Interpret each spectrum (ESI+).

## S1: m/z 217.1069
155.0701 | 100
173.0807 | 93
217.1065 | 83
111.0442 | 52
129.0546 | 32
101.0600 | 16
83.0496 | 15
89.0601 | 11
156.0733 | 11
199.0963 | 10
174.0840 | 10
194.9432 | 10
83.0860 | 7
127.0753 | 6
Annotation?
The ion is C10H17O5+. (p = 0.99). Retention time: 2.9 min.
Assigned peaks: 83.0496 = C5H7O+; 83.0860 = C6H11+; 89.0601 = C4H9O2+; 101.0600 = C5H9O2+; 111.0442 = C6H7O2+; 127.0753 = C7H11O2+; 129.0546 = C6H9O3+; 155.0701 = C8H11O3+; 173.0807 = C8H13O4+; 199.0963 = C10H15O4+; 217.1065 = precursor

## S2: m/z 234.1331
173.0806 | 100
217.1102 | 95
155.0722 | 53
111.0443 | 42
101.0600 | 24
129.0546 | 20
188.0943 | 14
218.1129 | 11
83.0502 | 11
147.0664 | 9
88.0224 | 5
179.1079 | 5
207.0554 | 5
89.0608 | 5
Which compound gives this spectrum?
The ion is C10H20NO5+. (p = 1.00). Retention time: 2.9 min.
Assigned peaks: 83.0502 = C5H7O+; 89.0608 = C4H9O2+; 101.0600 = C5H9O2+; 111.0443 = C6H7O2+; 129.0546 = C6H9O3+; 147.0664 = C6H11O4+; 155.0722 = C8H11O3+; 173.0806 = C8H13O4+; 188.0943 = C8H14NO4+; 217.1102 = C10H17O5+

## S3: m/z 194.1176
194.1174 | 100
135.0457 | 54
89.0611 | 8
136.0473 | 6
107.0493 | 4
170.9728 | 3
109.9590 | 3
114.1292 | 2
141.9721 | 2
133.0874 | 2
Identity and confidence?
The ion is C11H16NO2+. (p = 0.99). Retention time: 3.0 min.
Assigned peaks: 107.0493 = C7H7O+; 135.0457 = C8H7O2+; 194.1174 = precursor

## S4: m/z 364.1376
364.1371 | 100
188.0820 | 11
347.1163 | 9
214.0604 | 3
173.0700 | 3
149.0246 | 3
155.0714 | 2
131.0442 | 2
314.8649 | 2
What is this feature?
Unknown. Retention time: 3.0 min.

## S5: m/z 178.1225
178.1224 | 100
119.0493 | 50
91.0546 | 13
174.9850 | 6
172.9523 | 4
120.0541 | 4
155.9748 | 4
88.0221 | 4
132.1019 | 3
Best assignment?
The ion is C11H16NO+. (p = 1.00). Retention time: 3.0 min.
Assigned peaks: 91.0546 = C7H7+; 119.0493 = C8H7O+; 178.1224 = precursor

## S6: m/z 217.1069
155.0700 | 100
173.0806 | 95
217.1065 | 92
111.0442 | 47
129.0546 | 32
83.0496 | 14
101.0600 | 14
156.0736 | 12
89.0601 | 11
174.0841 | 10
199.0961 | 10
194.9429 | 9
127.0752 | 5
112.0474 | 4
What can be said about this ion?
The ion is C10H17O5+. (p = 0.99). Retention time: 3.0 min.
Assigned peaks: 83.0496 = C5H7O+; 89.0601 = C4H9O2+; 101.0600 = C5H9O2+; 111.0442 = C6H7O2+; 127.0752 = C7H11O2+; 129.0546 = C6H9O3+; 155.0700 = C8H11O3+; 173.0806 = C8H13O4+; 199.0961 = C10H15O4+; 217.1065 = precursor

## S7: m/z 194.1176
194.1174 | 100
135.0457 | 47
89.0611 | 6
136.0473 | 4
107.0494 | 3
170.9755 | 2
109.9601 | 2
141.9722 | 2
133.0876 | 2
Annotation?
The ion is C11H16NO2+. (p = 0.99). Retention time: 3.0 min.
Assigned peaks: 107.0494 = C7H7O+; 135.0457 = C8H7O2+; 194.1174 = precursor

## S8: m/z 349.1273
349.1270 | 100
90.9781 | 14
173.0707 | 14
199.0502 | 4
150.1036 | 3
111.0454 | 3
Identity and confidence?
No confident match or formula. Retention time: 3.1 min.

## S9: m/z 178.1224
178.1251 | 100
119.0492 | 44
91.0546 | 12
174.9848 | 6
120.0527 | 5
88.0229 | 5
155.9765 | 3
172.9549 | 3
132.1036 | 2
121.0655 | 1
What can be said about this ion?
The ion is C11H16NO+. (p = 1.00). Retention time: 3.1 min.
Assigned peaks: 91.0546 = C7H7+; 119.0492 = C8H7O+; 178.1251 = precursor

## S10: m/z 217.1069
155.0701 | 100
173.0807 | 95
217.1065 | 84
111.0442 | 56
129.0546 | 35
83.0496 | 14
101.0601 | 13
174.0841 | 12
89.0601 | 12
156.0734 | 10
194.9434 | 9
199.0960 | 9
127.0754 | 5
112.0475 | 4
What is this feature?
The ion is C10H17O5+. (p = 0.99). Retention time: 3.1 min.
Assigned peaks: 83.0496 = C5H7O+; 89.0601 = C4H9O2+; 101.0601 = C5H9O2+; 111.0442 = C6H7O2+; 127.0754 = C7H11O2+; 129.0546 = C6H9O3+; 155.0701 = C8H11O3+; 173.0807 = C8H13O4+; 199.0960 = C10H15O4+; 217.1065 = precursor

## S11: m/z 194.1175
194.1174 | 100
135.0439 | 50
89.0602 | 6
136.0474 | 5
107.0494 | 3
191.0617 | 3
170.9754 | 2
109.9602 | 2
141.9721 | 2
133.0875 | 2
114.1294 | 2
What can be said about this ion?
The ion is C11H16NO2+. (p = 0.99). Retention time: 3.1 min.
Assigned peaks: 107.0494 = C7H7O+; 135.0439 = C8H7O2+; 194.1174 = precursor

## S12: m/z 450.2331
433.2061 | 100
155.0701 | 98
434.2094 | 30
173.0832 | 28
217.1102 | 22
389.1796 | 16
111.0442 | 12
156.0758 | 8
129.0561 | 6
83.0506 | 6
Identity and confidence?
The ion is C20H36NO10+. (p = 0.99). Retention time: 3.1 min.
Assigned peaks: 83.0506 = C5H7O+; 111.0442 = C6H7O2+; 129.0561 = C6H9O3+; 155.0701 = C8H11O3+; 173.0832 = C8H13O4+; 389.1796 = C18H29O9+; 433.2061 = C20H33O10+

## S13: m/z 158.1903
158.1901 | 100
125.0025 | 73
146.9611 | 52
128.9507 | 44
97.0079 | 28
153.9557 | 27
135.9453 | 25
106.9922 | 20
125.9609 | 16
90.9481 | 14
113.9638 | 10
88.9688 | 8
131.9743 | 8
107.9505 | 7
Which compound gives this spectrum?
No confident match or formula. Retention time: 3.2 min.

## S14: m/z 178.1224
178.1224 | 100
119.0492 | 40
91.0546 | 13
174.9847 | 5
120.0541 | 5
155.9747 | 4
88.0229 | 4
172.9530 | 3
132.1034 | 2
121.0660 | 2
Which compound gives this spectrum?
The ion is C11H16NO+. (p = 1.00). Retention time: 3.2 min.
Assigned peaks: 91.0546 = C7H7+; 119.0492 = C8H7O+; 121.0660 = C8H9O+; 178.1224 = precursor

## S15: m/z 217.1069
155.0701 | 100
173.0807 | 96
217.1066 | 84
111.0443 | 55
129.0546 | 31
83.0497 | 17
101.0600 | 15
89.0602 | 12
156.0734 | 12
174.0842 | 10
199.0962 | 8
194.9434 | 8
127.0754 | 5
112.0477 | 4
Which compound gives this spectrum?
The ion is C10H17O5+. (p = 0.99). Retention time: 3.2 min.
Assigned peaks: 83.0497 = C5H7O+; 89.0602 = C4H9O2+; 101.0600 = C5H9O2+; 111.0443 = C6H7O2+; 127.0754 = C7H11O2+; 129.0546 = C6H9O3+; 155.0701 = C8H11O3+; 173.0807 = C8H13O4+; 199.0962 = C10H15O4+; 217.1066 = precursor

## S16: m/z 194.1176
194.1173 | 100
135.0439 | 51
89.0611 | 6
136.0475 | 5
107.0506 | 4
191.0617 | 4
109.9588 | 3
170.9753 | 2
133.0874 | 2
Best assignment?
The ion is C11H16NO2+. (p = 0.99). Retention time: 3.2 min.
Assigned peaks: 107.0506 = C7H7O+; 135.0439 = C8H7O2+; 194.1173 = precursor

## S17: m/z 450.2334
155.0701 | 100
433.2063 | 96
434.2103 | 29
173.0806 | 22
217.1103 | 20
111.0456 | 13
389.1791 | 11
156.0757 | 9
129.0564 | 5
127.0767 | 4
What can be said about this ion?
The ion is C20H36NO10+. Class: Carboxylic acids and derivatives. (p = 0.99). Retention time: 3.2 min.
Assigned peaks: 111.0456 = C6H7O2+; 129.0564 = C6H9O3+; 155.0701 = C8H11O3+; 173.0806 = C8H13O4+; 389.1791 = C18H29O9+; 433.2063 = C20H33O10+

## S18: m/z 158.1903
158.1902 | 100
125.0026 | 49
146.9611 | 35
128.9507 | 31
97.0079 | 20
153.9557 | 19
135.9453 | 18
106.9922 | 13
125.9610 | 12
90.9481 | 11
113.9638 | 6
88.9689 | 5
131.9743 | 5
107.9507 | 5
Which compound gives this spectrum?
Unknown. Retention time: 3.3 min.

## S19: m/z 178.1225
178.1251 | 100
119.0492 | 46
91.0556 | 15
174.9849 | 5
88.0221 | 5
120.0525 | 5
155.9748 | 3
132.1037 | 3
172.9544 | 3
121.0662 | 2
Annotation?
The ion is C11H16NO+. (p = 1.00). Retention time: 3.3 min.
Assigned peaks: 91.0556 = C7H7+; 119.0492 = C8H7O+; 121.0662 = C8H9O+; 178.1251 = precursor

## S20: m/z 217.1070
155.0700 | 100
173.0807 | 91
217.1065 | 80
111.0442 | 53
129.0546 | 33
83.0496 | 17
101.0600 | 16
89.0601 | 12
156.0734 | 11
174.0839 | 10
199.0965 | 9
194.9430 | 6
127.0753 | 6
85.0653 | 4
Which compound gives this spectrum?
The ion is C10H17O5+. (p = 0.99). Retention time: 3.3 min.
Assigned peaks: 83.0496 = C5H7O+; 89.0601 = C4H9O2+; 101.0600 = C5H9O2+; 111.0442 = C6H7O2+; 127.0753 = C7H11O2+; 129.0546 = C6H9O3+; 155.0700 = C8H11O3+; 173.0807 = C8H13O4+; 199.0965 = C10H15O4+; 217.1065 = precursor

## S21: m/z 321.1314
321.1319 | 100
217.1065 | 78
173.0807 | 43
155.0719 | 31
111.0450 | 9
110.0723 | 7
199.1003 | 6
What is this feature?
Not annotated. Retention time: 3.3 min.

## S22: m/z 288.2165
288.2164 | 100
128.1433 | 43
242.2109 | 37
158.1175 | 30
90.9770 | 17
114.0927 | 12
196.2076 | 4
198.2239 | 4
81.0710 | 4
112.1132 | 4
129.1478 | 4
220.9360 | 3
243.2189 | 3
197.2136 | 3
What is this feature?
The ion is C15H30NO4+. (p = 1.00). Retention time: 3.3 min.
Assigned peaks: 81.0710 = C6H9+; 112.1132 = C7H14N+; 114.0927 = C6H12NO+; 128.1433 = C8H18N+; 158.1175 = C8H16NO2+; 196.2076 = C13H26N+; 198.2239 = C13H28N+; 242.2109 = C14H28NO2+; 288.2164 = precursor

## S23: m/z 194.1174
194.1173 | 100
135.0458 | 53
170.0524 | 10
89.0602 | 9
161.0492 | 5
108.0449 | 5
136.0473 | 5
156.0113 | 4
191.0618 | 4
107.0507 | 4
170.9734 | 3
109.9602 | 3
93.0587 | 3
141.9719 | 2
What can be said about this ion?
The ion is C11H16NO2+. (p = 0.99). Retention time: 3.3 min.
Assigned peaks: 107.0507 = C7H7O+; 108.0449 = C6H6NO+; 135.0458 = C8H7O2+; 194.1173 = precursor

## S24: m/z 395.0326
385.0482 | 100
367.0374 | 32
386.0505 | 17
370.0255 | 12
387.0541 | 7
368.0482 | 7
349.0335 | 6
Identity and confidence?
Not annotated. Retention time: 3.4 min.

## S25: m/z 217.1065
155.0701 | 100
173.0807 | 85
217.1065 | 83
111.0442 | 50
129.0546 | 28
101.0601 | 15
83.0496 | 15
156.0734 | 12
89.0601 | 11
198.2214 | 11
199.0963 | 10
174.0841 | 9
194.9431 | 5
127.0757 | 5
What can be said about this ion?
The ion is C10H17O5+. (p = 0.99). Retention time: 3.4 min.
Assigned peaks: 83.0496 = C5H7O+; 89.0601 = C4H9O2+; 101.0601 = C5H9O2+; 111.0442 = C6H7O2+; 127.0757 = C7H11O2+; 129.0546 = C6H9O3+; 155.0701 = C8H11O3+; 173.0807 = C8H13O4+; 199.0963 = C10H15O4+; 217.1065 = precursor

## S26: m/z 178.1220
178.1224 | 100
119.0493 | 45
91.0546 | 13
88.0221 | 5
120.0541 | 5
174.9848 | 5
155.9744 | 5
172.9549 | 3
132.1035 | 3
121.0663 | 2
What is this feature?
The ion is C11H16NO+. (p = 1.00). Retention time: 3.4 min.
Assigned peaks: 91.0546 = C7H7+; 119.0493 = C8H7O+; 121.0663 = C8H9O+; 178.1224 = precursor

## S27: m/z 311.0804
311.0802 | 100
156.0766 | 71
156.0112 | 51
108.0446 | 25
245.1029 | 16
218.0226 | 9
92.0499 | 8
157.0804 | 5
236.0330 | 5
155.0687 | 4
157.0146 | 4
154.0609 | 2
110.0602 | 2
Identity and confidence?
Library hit: Sulfadimethoxine; C12H14N4O4S; [M+H]+; COc1cc(NS(=O)(=O)c2ccc(N)cc2)nc(OC)n1. The spectrum does not separate it from Sulfadoxine (COc1ncnc(NS(=O)(=O)c2ccc(N)cc2)c1OC). Retention time: 3.4 min.
Assigned peaks: 92.0499 = C6H6N+; 108.0446 = C6H6NO+; 110.0602 = C6H8NO+; 154.0609 = C6H8N3O2+; 156.0112 = C6H6NO2S+; 156.0766 = C6H10N3O2+; 245.1029 = C12H13N4O2+; 311.0802 = precursor

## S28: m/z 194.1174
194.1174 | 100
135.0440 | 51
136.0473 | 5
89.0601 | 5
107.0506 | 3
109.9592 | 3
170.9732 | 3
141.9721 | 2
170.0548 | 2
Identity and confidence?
The ion is C11H16NO2+. (p = 0.99). Retention time: 3.4 min.
Assigned peaks: 107.0506 = C7H7O+; 135.0440 = C8H7O2+; 194.1174 = precursor

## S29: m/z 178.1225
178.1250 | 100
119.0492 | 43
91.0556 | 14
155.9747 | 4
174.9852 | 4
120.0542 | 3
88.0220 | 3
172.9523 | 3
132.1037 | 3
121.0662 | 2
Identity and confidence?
The ion is C11H16NO+. (p = 1.00). Retention time: 3.5 min.
Assigned peaks: 91.0556 = C7H7+; 119.0492 = C8H7O+; 121.0662 = C8H9O+; 178.1250 = precursor

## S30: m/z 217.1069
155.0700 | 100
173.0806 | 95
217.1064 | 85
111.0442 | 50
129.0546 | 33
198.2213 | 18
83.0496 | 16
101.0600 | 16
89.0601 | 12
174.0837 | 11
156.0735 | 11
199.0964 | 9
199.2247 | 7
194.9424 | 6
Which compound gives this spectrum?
The ion is C10H17O5+. (p = 0.99). Retention time: 3.5 min.
Assigned peaks: 83.0496 = C5H7O+; 89.0601 = C4H9O2+; 101.0600 = C5H9O2+; 111.0442 = C6H7O2+; 129.0546 = C6H9O3+; 155.0700 = C8H11O3+; 173.0806 = C8H13O4+; 199.0964 = C10H15O4+; 217.1064 = precursor

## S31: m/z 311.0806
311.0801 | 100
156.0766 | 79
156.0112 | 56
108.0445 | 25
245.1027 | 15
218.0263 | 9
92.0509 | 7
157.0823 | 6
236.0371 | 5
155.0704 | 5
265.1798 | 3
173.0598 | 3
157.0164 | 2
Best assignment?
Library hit: Sulfadimethoxine; C12H14N4O4S; [M+H]+; COc1cc(NS(=O)(=O)c2ccc(N)cc2)nc(OC)n1. Ambiguous: Sulfadoxine (COc1ncnc(NS(=O)(=O)c2ccc(N)cc2)c1OC) fits too. Retention time: 3.5 min.
Assigned peaks: 92.0509 = C6H6N+; 108.0445 = C6H6NO+; 155.0704 = C8H11O3+; 156.0112 = C6H6NO2S+; 156.0766 = C6H10N3O2+; 245.1027 = C12H13N4O2+; 311.0801 = precursor

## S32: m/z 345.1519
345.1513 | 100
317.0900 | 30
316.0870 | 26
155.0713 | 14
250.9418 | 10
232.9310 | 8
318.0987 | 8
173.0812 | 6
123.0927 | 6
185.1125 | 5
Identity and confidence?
Unassigned. Retention time: 3.5 min.

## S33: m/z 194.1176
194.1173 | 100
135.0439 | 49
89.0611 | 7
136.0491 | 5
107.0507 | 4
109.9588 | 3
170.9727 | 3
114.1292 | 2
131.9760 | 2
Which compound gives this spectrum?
The ion is C11H16NO2+. (p = 0.99). Retention time: 3.5 min.
Assigned peaks: 107.0507 = C7H7O+; 135.0439 = C8H7O2+; 194.1173 = precursor

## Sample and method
Acquired on: Q Exactive
Study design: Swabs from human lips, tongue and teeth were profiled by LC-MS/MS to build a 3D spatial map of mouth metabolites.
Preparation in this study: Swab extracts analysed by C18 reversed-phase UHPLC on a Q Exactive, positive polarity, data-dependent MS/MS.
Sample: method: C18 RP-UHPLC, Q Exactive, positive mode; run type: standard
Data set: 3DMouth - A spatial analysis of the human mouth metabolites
Keywords: Human, Swab, Mouth, Teeth
